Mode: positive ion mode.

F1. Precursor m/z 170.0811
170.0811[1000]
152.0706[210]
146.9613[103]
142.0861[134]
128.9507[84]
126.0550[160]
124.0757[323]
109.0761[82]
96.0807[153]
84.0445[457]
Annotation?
Composition C8H12NO3+; not identified further. (p = 0.95). RT 0.4 min.

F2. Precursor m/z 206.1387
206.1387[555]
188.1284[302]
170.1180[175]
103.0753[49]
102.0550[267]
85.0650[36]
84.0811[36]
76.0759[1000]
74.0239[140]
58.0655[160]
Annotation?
[M+H]+ of Dexpanthenol (C9H19NO4); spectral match. CC(C)(CO)C(O)C(=O)NCCCO. Class: Lipids and lipid-like molecules / Fatty Acyls. RT 0.6 min.

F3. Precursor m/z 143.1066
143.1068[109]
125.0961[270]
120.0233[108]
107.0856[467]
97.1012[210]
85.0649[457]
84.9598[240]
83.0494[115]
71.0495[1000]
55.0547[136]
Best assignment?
Likely formula C8H14O2 ([M+H]+, ion C8H15O2+). (p = 0.89). RT 0.8 min.

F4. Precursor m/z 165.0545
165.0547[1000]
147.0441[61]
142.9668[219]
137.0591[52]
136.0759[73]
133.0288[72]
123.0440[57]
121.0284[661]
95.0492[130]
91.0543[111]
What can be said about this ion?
Composition C9H9O3+; not identified further. (p = 0.99). RT 0.9 min.

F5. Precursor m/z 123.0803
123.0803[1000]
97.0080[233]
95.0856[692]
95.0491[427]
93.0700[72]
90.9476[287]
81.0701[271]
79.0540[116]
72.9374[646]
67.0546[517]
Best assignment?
Composition C8H11O+; not identified further. (p = 1.00). RT 1.1 min.

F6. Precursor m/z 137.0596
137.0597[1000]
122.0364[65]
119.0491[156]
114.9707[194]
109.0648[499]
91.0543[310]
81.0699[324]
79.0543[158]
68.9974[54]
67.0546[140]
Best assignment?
Composition C8H9O2+; not identified further. (p = 1.00). RT 1.3 min.
Chance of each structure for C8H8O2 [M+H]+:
- Phenylacetic acid, O=C(O)Cc1ccccc1, p=0.13
- 5-[(E)-but-2-enylidene]furan-2-one, CC=CC=C1C=CC(=O)O1, p=0.03
- not listed, p=0.84

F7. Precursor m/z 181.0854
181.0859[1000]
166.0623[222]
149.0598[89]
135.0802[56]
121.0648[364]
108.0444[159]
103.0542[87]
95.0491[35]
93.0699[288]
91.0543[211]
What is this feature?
Composition C10H13O3+; not identified further. (p = 1.00). RT 1.3 min.
Chance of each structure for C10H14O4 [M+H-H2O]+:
- 1-(4-hydroxy-3,5-dimethoxyphenyl)ethanol, COc1cc(C(C)O)cc(OC)c1O, p=0.18
- 4-(2-hydroxyethyl)-2,6-dimethoxyphenol, COc1cc(CCO)cc(OC)c1O, p=0.04
- not listed, p=0.78

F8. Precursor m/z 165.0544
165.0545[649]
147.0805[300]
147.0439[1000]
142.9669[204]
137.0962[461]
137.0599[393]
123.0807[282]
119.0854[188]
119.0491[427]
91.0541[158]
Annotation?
Composition C9H9O3+; not identified further. (p = 1.00). RT 1.4 min.

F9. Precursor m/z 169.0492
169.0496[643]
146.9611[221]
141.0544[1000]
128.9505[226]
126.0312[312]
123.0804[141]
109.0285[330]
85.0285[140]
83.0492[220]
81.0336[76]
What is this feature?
Composition C8H9O4+; not identified further. (p = 1.00). RT 1.4 min.

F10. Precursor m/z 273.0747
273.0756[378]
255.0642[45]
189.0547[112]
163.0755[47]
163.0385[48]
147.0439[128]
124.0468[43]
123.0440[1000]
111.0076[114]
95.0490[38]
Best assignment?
Composition C15H13O5+; not identified further. (p = 1.00). RT 1.4 min.

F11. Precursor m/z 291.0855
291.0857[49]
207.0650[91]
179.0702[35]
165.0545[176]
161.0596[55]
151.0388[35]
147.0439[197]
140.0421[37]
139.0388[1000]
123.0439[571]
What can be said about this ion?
Neutral formula C15H14O6 ([M+H]+); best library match epicatechin, SMILES Oc1cc(O)c2c(c1)OC(c1ccc(O)c(O)c1)C(O)C2. Alternative with the same formula: 3`,4,4`,5,7-Pentahydroxyflavan (Oc1cc(O)c2c(c1)OC(c1ccc(O)c(O)c1)CC2O). Class: Phenylpropanoids and polyketides > Flavonoids. RT 1.6 min.

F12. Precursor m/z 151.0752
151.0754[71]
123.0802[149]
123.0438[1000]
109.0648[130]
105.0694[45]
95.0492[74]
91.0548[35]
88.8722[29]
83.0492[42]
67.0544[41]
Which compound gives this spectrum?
Composition C9H11O2+; not identified further. (p = 1.00). RT 1.8 min.

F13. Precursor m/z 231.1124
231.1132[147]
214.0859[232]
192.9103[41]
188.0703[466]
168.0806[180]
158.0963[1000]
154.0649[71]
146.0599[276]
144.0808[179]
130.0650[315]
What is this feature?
Level 2: Tetrahydroharman-3-carboxylic acid | C13H14N2O2 | [M+H]+ | C1c2c([nH]c3ccccc23)C(C)NC1C(=O)O. (Harmala alkaloids). RT 1.9 min.

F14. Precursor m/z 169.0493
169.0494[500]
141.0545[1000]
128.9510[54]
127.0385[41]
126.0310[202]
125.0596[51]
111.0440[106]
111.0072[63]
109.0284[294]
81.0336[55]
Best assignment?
Composition C8H9O4+; not identified further. (p = 1.00). RT 1.9 min.

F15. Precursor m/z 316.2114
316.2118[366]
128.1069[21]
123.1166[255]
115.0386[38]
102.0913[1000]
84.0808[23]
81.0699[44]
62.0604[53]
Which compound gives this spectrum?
Likely formula C16H29NO5 ([M+H]+, ion C16H30NO5+). Likely class: Fatty Acyls. (p = 0.91). RT 2.0 min.
Chance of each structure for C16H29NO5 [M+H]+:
- COC(=O)CCC(=O)OCCN1C(C)(C)CC(O)CC1(C)C, p=0.11
- CC1(C)CC(OC(=O)CCCC(=O)O)CC(C)(C)N1CCO (in silico), p=0.03
- COC(=O)CCC(=O)OC1CC(C)(C)N(CCO)C(C)(C)C1 (in silico), p=0.03
- not listed, p=0.83

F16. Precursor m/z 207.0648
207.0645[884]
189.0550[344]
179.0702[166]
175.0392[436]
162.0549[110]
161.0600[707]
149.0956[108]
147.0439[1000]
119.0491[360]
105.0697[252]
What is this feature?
Composition C11H11O4+; not identified further. (p = 1.00). RT 2.1 min.

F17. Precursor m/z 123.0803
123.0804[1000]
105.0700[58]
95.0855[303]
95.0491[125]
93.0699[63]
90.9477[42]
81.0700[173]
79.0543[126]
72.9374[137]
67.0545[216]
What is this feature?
Composition C8H11O+; not identified further. Possibly formed in the source. (p = 1.00). RT 2.1 min.

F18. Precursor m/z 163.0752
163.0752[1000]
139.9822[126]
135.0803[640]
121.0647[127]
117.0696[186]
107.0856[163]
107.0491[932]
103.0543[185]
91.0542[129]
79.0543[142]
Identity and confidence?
Composition C10H11O2+; not identified further. (p = 1.00). RT 2.1 min.

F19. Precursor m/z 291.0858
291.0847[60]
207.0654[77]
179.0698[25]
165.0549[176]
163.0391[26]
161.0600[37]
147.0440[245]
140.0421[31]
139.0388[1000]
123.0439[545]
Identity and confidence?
Level 2: epicatechin | C15H14O6 | [M+H]+ | Oc1cc(O)c2c(c1)OC(c1ccc(O)c(O)c1)C(O)C2 Could also be 3`,4,4`,5,7-Pentahydroxyflavan (Oc1cc(O)c2c(c1)OC(c1ccc(O)c(O)c1)CC2O). Class: Flavonoids. RT 2.2 min.

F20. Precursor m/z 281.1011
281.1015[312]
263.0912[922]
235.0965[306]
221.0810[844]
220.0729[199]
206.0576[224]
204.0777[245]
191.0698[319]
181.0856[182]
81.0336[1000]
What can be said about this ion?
Composition C14H17O6+; not identified further. (p = 0.99). RT 2.2 min.

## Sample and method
Species: Homo sapiens
Mass spectrometer: Q Exactive
Time: visit 2
Material: stool
Treatment: baseline (normal sleep)
Method: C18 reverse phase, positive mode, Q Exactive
Extract: ethanol-water (9:1)
Dataset: ONR Primary - Stool
Keywords: metabolomics, GNPS, Humans, Sleep
